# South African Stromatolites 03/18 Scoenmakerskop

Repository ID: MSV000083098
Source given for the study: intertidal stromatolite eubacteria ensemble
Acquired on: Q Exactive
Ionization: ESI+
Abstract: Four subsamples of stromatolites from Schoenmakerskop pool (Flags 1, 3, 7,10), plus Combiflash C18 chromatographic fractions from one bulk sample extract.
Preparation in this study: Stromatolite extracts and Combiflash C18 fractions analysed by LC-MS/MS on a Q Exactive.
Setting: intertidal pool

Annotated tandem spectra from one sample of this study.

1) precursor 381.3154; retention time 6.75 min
95.0856: 19 C7H11+; 157.1013: 15 C12H13+; 183.1172: 14 C14H15+ (loss of C13H26O); 195.1168: 17 C15H15+ (loss of C12H26O); 197.1332: 13 C15H17+ (loss of C12H24O); 209.1322: 22 C16H17+ (loss of C11H24O); 223.1483: 13 C17H19+ (loss of C10H22O); 227.1432: 24 C16H19O+ (loss of C11H22); 251.1799: 15 C19H23+ (loss of C8H18O); 269.1906: 15 C19H25O+ (loss of C8H16); 323.2739: 30 C24H35+ (loss of C3H6O); 353.3222: 17; 363.3050: 91 C27H39+ (loss of H2O); 381.3150: 100 precursor
Interpretation: Composition C27H41O+; not identified further. (p = 0.96)

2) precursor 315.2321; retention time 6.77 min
81.0699: 7 C6H9+; 83.0858: 10 C6H11+; 93.0700: 11 C7H9+; 95.0856: 7 C7H11+; 105.0338: 6 C7H5O+; 107.0855: 11 C8H11+; 121.1014: 5 C9H13+ (loss of C12H18O2); 145.1015: 5 C11H13+ (loss of C10H18O2); 147.1168: 4 C11H15+ (loss of C10H16O2); 149.0600: 31 C9H9O2+ (loss of C12H22); 149.1329: 18 C11H17+ (loss of C10H14O2); 191.1071: 5 C12H15O2+ (loss of C9H16); 199.1492: 5 C15H19+ (loss of C6H12O2); 315.2324: 100 precursor
Interpretation: Composition C21H31O2+; not identified further. (p = 0.99)

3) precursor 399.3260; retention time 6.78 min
81.0701: 20 C6H9+; 93.0700: 19 C7H9+; 95.0857: 30 C7H11+; 139.0754: 19 C8H11O2+; 145.1013: 22 C11H13+; 147.1168: 19 C11H15+; 157.1014: 17 C12H13+; 159.1170: 19 C12H15+; 271.2424: 20 C20H31+ (loss of C7H12O2); 323.2736: 25 C24H35+ (loss of C3H8O2); 353.3204: 23 C26H41+ (loss of CH2O2); 363.3051: 35 C27H39+ (loss of 2 H2O); 381.3156: 100 C27H41O+ (loss of H2O); 399.3262: 47 precursor
Interpretation: Composition C27H43O2+; not identified further. Likely class: Steroids and steroid derivatives. (p = 0.99)

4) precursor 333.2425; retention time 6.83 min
83.0857: 26 C6H11+; 93.0699: 29 C7H9+; 95.0857: 26 C7H11+; 107.0858: 37 C8H11+; 121.1013: 23 C9H13+; 128.9536: 14; 147.1172: 13 C11H15+ (loss of C10H18O3); 149.0598: 16 C9H9O2+ (loss of C12H24O); 149.1327: 100 C11H17+ (loss of C10H16O3); 150.0633: 18; 191.1068: 33 C12H15O2+ (loss of C9H18O); 219.2108: 16 C16H27+ (loss of C5H6O3); 245.1533: 15 C16H21O2+ (loss of C5H12O); 315.2325: 69 C21H31O2+ (loss of H2O)
Interpretation: Composition C21H33O3+; not identified further. (p = 1.00)

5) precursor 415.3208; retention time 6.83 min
81.0701: 44 C6H9+; 95.0854: 41 C7H11+; 119.0857: 27 C9H11+; 143.0856: 36 C11H11+; 145.1014: 61 C11H13+; 157.1016: 31 C12H13+; 159.1170: 27 C12H15+; 193.1953: 43 C14H25+; 269.2285: 26; 351.3051: 100 C26H39+ (loss of CH2O2 + H2O); 369.3161: 66 C26H41O+ (loss of CH2O2); 379.3001: 59 C27H39O+ (loss of 2 H2O); 397.3107: 89 C27H41O2+ (loss of H2O); 415.3205: 34 precursor
Interpretation: Composition C27H43O3+; not identified further. Possibly formed in the source. (p = 0.99)

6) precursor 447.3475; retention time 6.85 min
81.0702: 53 C6H9+; 95.0856: 79 C7H11+; 97.1013: 38 C7H13+; 109.1014: 42 C8H13+; 133.1013: 78 C10H13+; 145.1014: 84 C11H13+; 147.1170: 43 C11H15+; 193.1225: 41 C12H17O2+; 259.2425: 37 C19H31+ (loss of C9H16O4); 319.2637: 67 C21H35O2+ (loss of C7H12O2); 383.3317: 44 C27H43O+ (loss of CH2O2 + H2O); 387.3262: 38 C26H43O2+ (loss of C2H4O2); 411.3261: 100 C28H43O2+ (loss of 2 H2O); 429.3368: 78 C28H45O3+ (loss of H2O)
Interpretation: Composition C28H47O4+; not identified further. (p = 1.00)

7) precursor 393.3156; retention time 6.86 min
83.0857: 23 C6H11+; 95.0857: 23 C7H11+; 145.1011: 14 C11H13+; 195.1168: 13 C15H15+ (loss of C13H26O); 223.1482: 12 C17H19+ (loss of C11H22O); 249.1638: 26 C19H21+ (loss of C9H20O); 250.1723: 13 C19H22+•; 251.1798: 28 C19H23+ (loss of C9H18O); 267.1741: 14 C19H23O+ (loss of C9H18); 309.2214: 12 C22H29O+ (loss of C6H12); 335.2739: 19 C25H35+ (loss of C3H6O); 365.3224: 12; 375.3048: 100 C28H39+ (loss of H2O); 393.3153: 95 precursor
Interpretation: Composition C28H41O+; not identified further. (p = 0.99)

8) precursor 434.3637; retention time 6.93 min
81.0701: 35 C6H9+; 95.0856: 70 C7H11+; 109.1013: 35 C8H13+; 133.1014: 37 C10H13+; 145.1013: 49 C11H13+; 147.1170: 44 C11H15+; 159.1170: 27 C12H15+; 163.1118: 27 C11H15O+; 271.2422: 91 C20H31+ (loss of C7H17NO3); 353.3206: 83 C26H41+ (loss of CH7NO3); 363.3052: 30 C27H39+ (loss of H9NO3); 371.3313: 63 C26H43O+ (loss of CH5NO2); 381.3155: 100 C27H41O+ (loss of 2 H2O + NH3); 399.3261: 97 C27H43O2+ (loss of H2O + NH3)
Interpretation: Ion C27H48NO3+, likely [M+NH4]+ of C27H44O3; structure open. Likely class: Steroids and steroid derivatives. (p = 0.82).
Candidates for C27H44O3 [M+NH4]+, with the chance of each: CC(C)CCCC(C)C1CCC2C3CC(=O)C45OC4C(O)CCC5(C)C3CCC12C (0.09) | Calcitriol, C=C1C(=CC=C2CCCC3(C)C2CCC3C(C)CCCC(C)(C)O)CC(O)CC1O (0.06) | CC(C)CCCC(C)C1CCC2C3C4OC4C45OC4C(O)CCC5(C)C3CCC12C (0.06) | none of these (0.79)

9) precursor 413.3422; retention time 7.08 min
81.0702: 38 C6H9+; 95.0857: 75 C7H11+; 97.1013: 35 C7H13+; 107.0858: 38 C8H11+; 109.1015: 38 C8H13+; 133.1014: 39 C10H13+; 145.1013: 62 C11H13+; 147.1170: 50 C11H15+; 157.1012: 37 C12H13+; 159.1172: 39 C12H15+; 367.3364: 53 C27H43+ (loss of CH2O2); 377.3213: 43 C28H41+ (loss of 2 H2O); 395.3315: 92 C28H43O+ (loss of H2O); 413.3426: 100 precursor
Interpretation: Composition C28H45O2+; not identified further. (p = 1.00).
Candidates for C28H44O2 [M+H]+, with the chance of each: 1alpha-hydroxyvitamin D2, C=C1C(=CC=C2CCCC3(C)C2CCC3C(C)C=CC(C)C(C)C)CC(O)CC1O (0.06) | 3beta-hydroxyergosta-8,24(28)-dien-7-one, C=C(CCC(C)C1CCC2C3=C(CCC21C)C1(C)CCC(O)CC1CC3=O)C(C)C (0.05) | none of these (0.89)

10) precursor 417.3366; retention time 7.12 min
81.0701: 46 C6H9+; 95.0856: 100 C7H11+; 107.0858: 36 C8H11+; 109.1013: 45 C8H13+; 119.0857: 36 C9H11+; 133.1014: 47 C10H13+; 145.1015: 82 C11H13+; 147.1170: 52 C11H15+; 159.1171: 52 C12H15+; 271.2422: 91; 353.3209: 93 C26H41+ (loss of CH2O2 + H2O); 371.3309: 40; 381.3158: 86 C27H41O+ (loss of 2 H2O); 399.3261: 71 C27H43O2+ (loss of H2O)
Interpretation: Level 3: related to the [M+H-H2O]+ ion of Deoxycholic acid, CC(CCC(=O)O)C1CCC2C3CCC4CC(O)CCC4(C)C3CC(O)C12C, with +C3H6 (+42.0470 Da). Ion formula C27H45O3+. The scaffold is a hypothesis.

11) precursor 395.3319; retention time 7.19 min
93.0702: 12 C7H9+; 95.0856: 15 C7H11+; 97.1016: 13 C7H13+; 109.1014: 16 C8H13+; 121.1015: 12 C9H13+; 183.1175: 13 C14H15+; 195.1168: 13 C15H15+; 197.1327: 14 C15H17+ (loss of C13H26O); 209.1332: 15 C16H17+ (loss of C12H26O); 251.1794: 13 C19H23+ (loss of C9H20O); 269.1898: 15 C19H25O+ (loss of C9H18); 337.2888: 18 C25H37+ (loss of C3H6O); 377.3203: 78 C28H41+ (loss of H2O); 395.3297: 100 precursor
Interpretation: Composition C28H43O+; not identified further. Likely class: Steroids and steroid derivatives. (p = 0.98)

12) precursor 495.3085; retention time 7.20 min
107.0519: 1; 173.8078: 1; 238.7924: 1; 369.2404: 24 C22H34NaO3+ (loss of C7H10O2); 388.7994: 1; 454.3402: 2; 495.3082: 100 precursor
Interpretation: Composition C29H44NaO5+; not identified further. Another ion of the same compound would help confirm this. (p = 0.93)

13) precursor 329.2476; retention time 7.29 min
81.0702: 10 C6H9+; 83.0857: 35 C6H11+; 93.0701: 10 C7H9+; 95.0854: 6 C7H11+; 107.0855: 7 C8H11+; 114.8376: 5; 115.0248: 5; 121.1015: 5 C9H13+; 129.0686: 5; 145.1015: 6 C11H13+ (loss of C11H20O2); 149.1329: 12 C11H17+ (loss of C11H16O2); 171.1174: 6 C13H15+ (loss of C9H18O2); 245.1527: 6; 329.2482: 100 precursor
Interpretation: Composition C22H33O2+; not identified further. (p = 0.98)

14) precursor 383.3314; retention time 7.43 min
81.0700: 37 C6H9+; 107.0858: 33 C8H11+; 109.1014: 59 C8H13+; 121.1013: 33 C9H13+; 127.1118: 86 C8H15O+; 133.1009: 35 C10H13+; 135.1170: 53 C10H15+; 147.1169: 46 C11H15+; 149.1328: 41 C11H17+; 161.1326: 76 C12H17+; 175.1483: 45 C13H19+; 215.1805: 35 C16H23+ (loss of C11H20O); 365.3201: 58 C27H41+ (loss of H2O); 383.3315: 100 precursor
Interpretation: Composition C27H43O+; not identified further. Likely class: Steroids and steroid derivatives. (p = 1.00).
Candidates for C27H44O2 [M+H-H2O]+, with the chance of each: 24-oxocholesterol (LMST01010133), CC(C)C(=O)CCC(C)C1CCC2C3CC=C4CC(O)CCC4(C)C3CCC12C (0.13) | none of these (0.87)

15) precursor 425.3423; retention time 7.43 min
81.0703: 31 C6H9+; 83.0858: 100 C6H11+; 90.9768: 57; 93.0699: 15 C7H9+; 95.0857: 15 C7H11+; 97.1013: 11 C7H13+; 107.0858: 11 C8H11+; 119.0857: 12 C9H11+; 145.1015: 13 C11H13+; 220.9350: 56; 269.1907: 11 C19H25O+ (loss of C10H20O); 288.9217: 30; 407.3329: 30; 425.3456: 34 precursor
Interpretation: Composition C29H45O2+; not identified further. Likely class: Steroids and steroid derivatives. (p = 0.99)

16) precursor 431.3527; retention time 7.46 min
81.0701: 55 C6H9+; 90.9768: 75; 95.0856: 93 C7H11+; 109.1014: 55 C8H13+; 133.1012: 75 C10H13+; 145.1013: 100 C11H13+; 147.1169: 74 C11H15+; 158.9644: 55; 159.1171: 63 C12H15+; 285.2580: 73; 367.3362: 100 C27H43+ (loss of CH2O2 + H2O); 385.3471: 60; 395.3313: 95 C28H43O+ (loss of 2 H2O); 413.3423: 88 C28H45O2+ (loss of H2O)
Interpretation: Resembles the [M+H-H2O]+ spectrum of Deoxycholic acid (CC(CCC(=O)O)C1CCC2C3CCC4CC(O)CCC4(C)C3CC(O)C12C, m/z 375.2894); the precursor differs by +C4H8. Ion formula C28H47O3+. The formula is firmer than the structure.

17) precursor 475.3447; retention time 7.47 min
81.0700: 9 C6H9+; 83.0857: 5 C6H11+; 95.0856: 60 C7H11+; 97.1011: 5 C7H13+; 109.1015: 14 C8H13+; 111.1169: 7 C8H15+; 123.1169: 11 C9H15+; 127.0754: 8 C7H11O2+; 145.1011: 6 C11H13+; 173.0964: 5 C12H13O+; 191.1066: 11 C12H15O2+; 235.2420: 12 C17H31+; 331.2636: 100 C22H35O2+ (loss of C7H12O3); 349.2748: 7 C22H37O3+ (loss of C7H10O2)
Interpretation: Composition C29H47O5+; not identified further. (p = 0.94)

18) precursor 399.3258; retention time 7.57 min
81.0699: 8 C6H9+; 83.0857: 7 C6H11+; 95.0855: 11 C7H11+; 109.1013: 8 C8H13+; 145.1015: 8 C11H13+; 173.0962: 70 C12H13O+; 175.1120: 31 C12H15O+; 191.1067: 100 C12H15O2+; 199.0720: 7; 213.1276: 8 C15H17O+ (loss of C12H26O); 215.1433: 7 C15H19O+ (loss of C12H24O); 227.1435: 9 C16H19O+ (loss of C11H24O); 381.3154: 60 C27H41O+ (loss of H2O); 399.3258: 62 precursor
Interpretation: Composition C27H43O2+; not identified further. Likely class: Steroids and steroid derivatives. (p = 1.00)

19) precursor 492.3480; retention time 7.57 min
95.0857: 2; 119.0491: 3; 147.1174: 1; 163.1119: 21 C11H15O+; 175.1120: 46 C12H15O+; 193.1228: 1; 213.0912: 24 C14H13O2+; 220.9350: 1; 269.1540: 88 C18H21O2+; 288.9219: 1; 325.2166: 100 C22H29O2+ (loss of C10H17NO); 331.2642: 6 C22H35O2+ (loss of C10H11NO); 349.2738: 2; 451.3251: 2
Interpretation: Composition C32H46NO3+; not identified further. (p = 0.97)

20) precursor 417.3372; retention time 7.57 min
81.0701: 73 C6H9+; 93.0700: 48 C7H9+; 95.0857: 91 C7H11+; 99.0443: 42; 107.0858: 61 C8H11+; 109.1013: 54 C8H13+; 119.0858: 35 C9H11+; 133.1014: 39 C10H13+; 135.1167: 35 C10H15+; 143.0856: 32 C11H11+; 145.1011: 41 C11H13+; 147.1169: 31 C11H15+; 381.3163: 69 C27H41O+ (loss of 2 H2O); 399.3263: 100 C27H43O2+ (loss of H2O)
Interpretation: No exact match. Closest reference: cholestan-6-oxo-3,5-diol (LMST01010126), CC(C)CCCC(C)C1CCC2C3CC(=O)C4(O)CC(O)CCC4(C)C3CCC12C ([M+H-H2O]+ 401.3414), shifted by +15.9949 (+O). Ion formula C27H45O3+. The link is tentative.

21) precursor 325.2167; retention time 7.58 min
91.9057: 1; 119.0858: 2; 147.1168: 5 C11H15+ (loss of C11H14O2); 163.1122: 4; 175.1120: 100 C12H15O+ (loss of C10H14O); 193.1225: 4 C12H17O2+ (loss of C10H12); 269.1540: 45 C18H21O2+ (loss of C4H8); 284.2958: 2; 325.2163: 16 precursor
Interpretation: Composition C22H29O2+; not identified further. (p = 0.99)

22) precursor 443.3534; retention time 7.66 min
81.0701: 25 C6H9+; 83.0858: 100 C6H11+; 95.0857: 16 C7H11+; 97.1013: 14 C7H13+; 109.1014: 12 C8H13+; 119.0858: 14 C9H11+; 133.1015: 18 C10H13+; 145.1013: 14 C11H13+; 147.1172: 15 C11H15+; 213.1640: 12 C16H21+; 379.3373: 15 C28H43+ (loss of CH2O2 + H2O); 397.3448: 12; 407.3303: 17 C29H43O+ (loss of 2 H2O); 425.3426: 20 C29H45O2+ (loss of H2O)
Interpretation: Composition C29H47O3+; not identified further. (p = 0.99)

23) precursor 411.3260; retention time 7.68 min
81.0701: 6 C6H9+; 83.0858: 10 C6H11+; 95.0858: 6 C7H11+; 107.0857: 6 C8H11+; 109.1014: 5 C8H13+; 173.0964: 66 C12H13O+; 175.1120: 28 C12H15O+; 191.1069: 100 C12H15O2+; 213.1272: 8 C15H17O+ (loss of C13H26O); 215.1432: 10 C15H19O+ (loss of C13H24O); 267.1754: 5 C19H23O+ (loss of C9H20O); 323.2382: 5 C23H31O+ (loss of C5H12O); 393.3154: 41 C28H41O+ (loss of H2O); 411.3259: 60 precursor
Interpretation: Composition C28H43O2+; not identified further. (p = 1.00)

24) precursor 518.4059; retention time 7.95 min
81.0701: 7 C6H9+; 83.0857: 11 C6H11+; 85.1014: 7 C6H13+; 95.0856: 7 C7H11+; 97.1013: 30 C7H13+; 107.0855: 7 C8H11+; 109.1012: 6 C8H13+; 125.0963: 36 C8H13O+; 171.1016: 5 C9H15O3+; 189.1121: 42 C9H17O4+; 227.1282: 88 C12H19O4+; 245.1391: 25 C12H21O5+; 313.2749: 36 C19H37O3+; 483.3683: 100 C28H51O6+ (loss of H2O + NH3)
Interpretation: Composition C28H56NO7+; not identified further. Likely class: Glycerolipids. (p = 1.00)

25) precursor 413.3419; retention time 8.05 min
83.0858: 4 C6H11+; 97.1013: 4 C7H13+; 173.0963: 65 C12H13O+; 175.1119: 30 C12H15O+; 187.1119: 4 C13H15O+; 191.1068: 100 C12H15O2+; 201.1276: 7 C14H17O+; 213.1276: 8 C15H17O+; 215.1433: 9 C15H19O+ (loss of C13H26O); 227.1432: 7 C16H19O+ (loss of C12H26O); 229.1593: 4 C16H21O+ (loss of C12H24O); 241.1591: 7 C17H21O+ (loss of C11H24O); 395.3315: 55 C28H43O+ (loss of H2O); 413.3417: 51 precursor
Interpretation: Ion C28H45O2+, likely [M+H]+ of C28H44O2; structure open. Likely class: Steroids and steroid derivatives. (p = 0.96).
Candidates for C28H44O2 [M+H]+, with the chance of each: CC(C)C(C)CCC(C)C1CCC2C3=C(CCC21C)C1(C)CCC(O)CC1=CC3=O (in silico) (0.20) | none of these (0.80)

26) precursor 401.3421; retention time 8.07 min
81.0701: 30 C6H9+; 95.0857: 41 C7H11+; 105.0701: 13 C8H9+; 107.0857: 18 C8H11+; 109.1014: 24 C8H13+; 119.0855: 14 C9H11+; 121.1013: 16 C9H13+; 133.1015: 26 C10H13+; 145.1013: 19 C11H13+; 147.1169: 17 C11H15+; 159.1171: 17 C12H15+; 365.3209: 32 C27H41+ (loss of 2 H2O); 383.3313: 65 C27H43O+ (loss of H2O); 401.3421: 100 precursor
Interpretation: Composition C27H45O2+; not identified further. Likely class: Steroids and steroid derivatives. (p = 1.00)

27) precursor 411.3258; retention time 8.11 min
80.9481: 13; 81.0701: 12 C6H9+; 83.0857: 15 C6H11+; 95.0857: 6 C7H11+; 109.1009: 8 C8H13+; 121.0648: 7 C8H9O+; 125.1328: 7 C9H17+; 133.1014: 7 C10H13+; 149.1333: 7 C11H17+; 173.0967: 15 C12H13O+; 191.1066: 19 C12H15O2+; 269.1914: 12; 393.3162: 9 C28H41O+ (loss of H2O); 411.3258: 100 precursor
Interpretation: Composition C28H43O2+; not identified further. (p = 0.98).
Candidates, with the chance of each: CC(C)C(C)C=CC(C)C1CCC2C3=C(CCC21C)C1(C)CCC(O)CC1=CC3=O as [M+H]+ (0.26) | CC(C)C(C)C=CC(C)C1CCC2C3=CC(=O)C4(O)CC=CCC4(C)C3CCC21C as [M+H]+ (0.20) | cyathisterone, CC(C)C(C)C=CC(C)C1CCC2C3=CC(=O)C4CC(=O)CCC4(C)C3CCC21C as [M+H]+ (0.06) | Ergosterol peroxide, CC(C)C(C)C=CC(C)C1CCC2C1(C)CCC1C23C=CC2(CC(O)CCC12C)OO3 as [M+H-H2O]+ (0.04) | none of these (0.44)

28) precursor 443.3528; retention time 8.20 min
81.0701: 18 C6H9+; 83.0857: 100 C6H11+; 93.0699: 10 C7H9+; 95.0856: 23 C7H11+; 97.1012: 25 C7H13+; 105.0699: 13 C8H9+; 107.0856: 13 C8H11+; 109.1011: 15 C8H13+; 133.1011: 15 C10H13+; 145.1014: 16 C11H13+; 147.1168: 13 C11H15+; 185.1332: 10 C14H17+; 425.3427: 26 C29H45O2+ (loss of H2O); 443.3561: 11 precursor
Interpretation: Composition C29H47O3+; not identified further. Likely class: Steroids and steroid derivatives. (p = 0.99)

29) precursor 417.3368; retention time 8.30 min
81.0701: 49 C6H9+; 83.0859: 13 C6H11+; 95.0857: 38 C7H11+; 107.0856: 17 C8H11+; 109.1014: 22 C8H13+; 119.0857: 13 C9H11+; 121.1011: 17 C9H13+; 159.1174: 19 C12H15+; 175.1122: 15 C12H15O+; 271.2419: 18 C20H31+ (loss of C7H14O3); 289.2526: 17 C20H33O+ (loss of C7H12O2); 381.3144: 57 C27H41O+ (loss of 2 H2O); 399.3260: 93 C27H43O2+ (loss of H2O); 417.3356: 100 precursor
Interpretation: Ion C27H45O3+, likely [M+H]+ of C27H44O3; structure open. Likely class: Steroids and steroid derivatives. (p = 0.74).
Candidates for C27H44O3 [M+H]+, with the chance of each: 3beta,26-dihydroxycholest-5-en-7-one, CC(CO)CCCC(C)C1CCC2C3C(=O)C=C4CC(O)CCC4(C)C3CCC12C (0.14) | 7-keto-25-hydroxycholesterol, CC(CCCC(C)(C)O)C1CCC2C3C(=O)C=C4CC(O)CCC4(C)C3CCC12C (0.04) | CC(CCC(C)(C)O)C1CCC2C3C(=O)C=C4CC(C)(O)CCC4(C)C3CCC12C (0.03) | none of these (0.79)

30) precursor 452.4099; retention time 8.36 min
79.0544: 4 C6H7+; 81.0701: 10 C6H9+; 82.0655: 4 C5H8N+; 85.1018: 3; 91.0544: 3 C7H7+; 93.0700: 5 C7H9+; 95.0855: 6 C7H11+; 105.0702: 3 C8H9+; 107.0853: 3; 210.1478: 3; 390.4102: 10 C27H52N+ (loss of CH2O3); 406.4035: 4 C27H52NO+ (loss of CH2O2); 434.3997: 68 C28H52NO2+ (loss of H2O); 452.4100: 100 precursor
Interpretation: Best ion formula, uncertain: C28H54NO3+. (p = 0.85)

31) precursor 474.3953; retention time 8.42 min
95.0855: 37 C7H11+; 109.1012: 45 C8H13+; 121.1011: 21 C9H13+; 123.1170: 43 C9H15+; 149.1327: 25 C11H17+; 163.1482: 25 C12H19+; 177.1632: 26 C13H21+; 191.1795: 25 C14H23+; 195.1379: 41 C12H19O2+; 205.1958: 38 C15H25+; 209.1537: 22 C13H21O2+; 219.2103: 23 C16H27+; 429.3723: 100 C29H49O2+ (loss of CH3NO); 457.3683: 51 C30H49O3+ (loss of NH3)
Interpretation: Composition C30H52NO3+; not identified further. (p = 1.00)

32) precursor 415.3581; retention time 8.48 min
81.0701: 31 C6H9+; 95.0856: 37 C7H11+; 107.0855: 19 C8H11+; 109.1012: 32 C8H13+; 119.0854: 21 C9H11+; 121.1013: 17 C9H13+; 123.1169: 18 C9H15+; 133.1011: 21 C10H13+; 147.1170: 20 C11H15+; 149.1326: 16 C11H17+; 159.1167: 17 C12H15+; 379.3337: 24; 397.3462: 73 C28H45O+ (loss of H2O); 415.3575: 100 precursor
Interpretation: Composition C28H47O2+; not identified further. Likely class: Steroids and steroid derivatives. (p = 0.99)

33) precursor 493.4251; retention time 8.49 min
81.0701: 79 C6H9+; 83.0857: 26 C6H11+; 93.0699: 27 C7H9+; 95.0494: 27 C6H7O+; 95.0856: 100 C7H11+; 109.1012: 60 C8H13+; 121.1009: 30 C9H13+; 123.1166: 31 C9H15+; 131.0857: 22 C10H11+; 387.3627: 37 C27H47O+ (loss of C4H10O3); 415.3580: 56 C28H47O2+ (loss of C3H10O2); 431.3883: 59 C29H51O2+ (loss of C2H6O2); 449.4000: 29 C29H53O3+ (loss of C2H4O); 457.4044: 41 C31H53O2+ (loss of 2 H2O)
Interpretation: Best ion formula, uncertain: C31H57O4+. (p = 0.80)
